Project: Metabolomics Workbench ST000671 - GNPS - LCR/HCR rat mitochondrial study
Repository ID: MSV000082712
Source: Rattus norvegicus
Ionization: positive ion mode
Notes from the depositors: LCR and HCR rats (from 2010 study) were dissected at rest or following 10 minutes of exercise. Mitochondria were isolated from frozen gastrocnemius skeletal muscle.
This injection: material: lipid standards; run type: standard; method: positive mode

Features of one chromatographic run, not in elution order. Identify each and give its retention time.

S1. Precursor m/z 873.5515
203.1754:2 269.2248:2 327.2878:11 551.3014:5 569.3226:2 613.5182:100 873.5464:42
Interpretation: Lipid PI 37:4 (C46H81O13P, [M+H]+); chains and positions are not fixed. Estimated probability 1.00. Elutes at 5.5 min.
Annotated peaks: 873.5464: C46H82O13P+ (precursor); 613.5182: C40H69O4+; 551.3014: C26H48O10P+; 327.2878: C20H39O3+

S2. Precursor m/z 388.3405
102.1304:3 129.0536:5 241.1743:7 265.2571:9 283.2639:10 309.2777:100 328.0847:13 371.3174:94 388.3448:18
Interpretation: Best ion formula, uncertain: C22H46NO4+. Estimated probability 0.60. Elutes at 3.5 min.
Annotated peaks: 388.3448: C22H46NO4+ (precursor); 371.3174: C22H43O4+; 309.2777: C20H37O2+; 283.2639: C18H35O2+; 129.0536: C6H9O3+

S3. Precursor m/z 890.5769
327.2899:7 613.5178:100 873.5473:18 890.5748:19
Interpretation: Ion C46H85NO13P+, likely [M+NH4]+ of C46H81O13P; structure open. Likely class: Glycerophospholipids. Estimated probability 0.99. Elutes at 5.4 min.
Annotated peaks: 890.5748: C46H85NO13P+ (precursor); 873.5473: C46H82O13P+; 613.5178: C40H69O4+; 327.2899: C20H39O3+

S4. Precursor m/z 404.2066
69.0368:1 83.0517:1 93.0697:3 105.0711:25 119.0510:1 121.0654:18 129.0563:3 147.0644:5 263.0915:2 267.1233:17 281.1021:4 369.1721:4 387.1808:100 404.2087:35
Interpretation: Ion C22H30NO6+, likely [M+NH4]+ of C22H26O6; structure open. Estimated probability 0.99. Elutes at 0.5 min.
Possible structures for C22H26O6 [M+NH4]+ (probability): Cc1ccc(C2OC3COC(c4ccc(C)cc4)OC3C(C(O)CO)O2)cc1, p=0.47; Cc1cccc(C2OC3COC(c4cccc(C)c4)OC3C(C(O)CO)O2)c1, p=0.06; Cc1ccccc1C1OC2COC(c3ccccc3C)OC2C(C(O)CO)O1, p=0.05; Cc1ccc(C2OCC(C3OC(c4ccc(C)cc4)OC3C(O)CO)O2)cc1, p=0.04; not listed, p=0.38
Annotated peaks: 404.2087: C22H30NO6+ (precursor); 387.1808: C22H27O6+; 369.1721: C22H25O5+; 281.1021: C14H17O6+; 267.1233: C14H19O5+; 147.0644: C6H11O4+; 121.0654: C8H9O+; 105.0711: C8H9+

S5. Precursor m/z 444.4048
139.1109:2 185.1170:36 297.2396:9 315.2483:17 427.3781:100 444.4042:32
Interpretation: The ion is C26H54NO4+. Likely class: Fatty Acyls. Estimated probability 1.00. Elutes at 5.3 min.
Annotated peaks: 444.4042: C26H54NO4+ (precursor); 427.3781: C26H51O4+; 185.1170: C10H17O3+

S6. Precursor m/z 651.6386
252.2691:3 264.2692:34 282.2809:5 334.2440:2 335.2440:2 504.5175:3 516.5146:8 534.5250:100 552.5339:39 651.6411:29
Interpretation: Lipid Cer 41:2;O2 (C41H79NO3, [M+NH4]+); chains and positions are not fixed. Estimated probability 0.91. Elutes at 7.1 min.
Annotated peaks: 651.6411: C41H83N2O3+ (precursor); 552.5339: C35H70NO3+; 534.5250: C35H68NO2+; 282.2809: C18H36NO+; 264.2692: C18H34N+

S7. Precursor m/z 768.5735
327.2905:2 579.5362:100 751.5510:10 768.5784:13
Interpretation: Ion C40H83NO10P+, likely [M+NH4]+ of C40H79O10P; structure open. Likely class: Glycerophospholipids. Estimated probability 0.98. Elutes at 6.3 min.
Annotated peaks: 768.5784: C40H83NO10P+ (precursor); 751.5510: C40H80O10P+; 579.5362: C37H71O4+
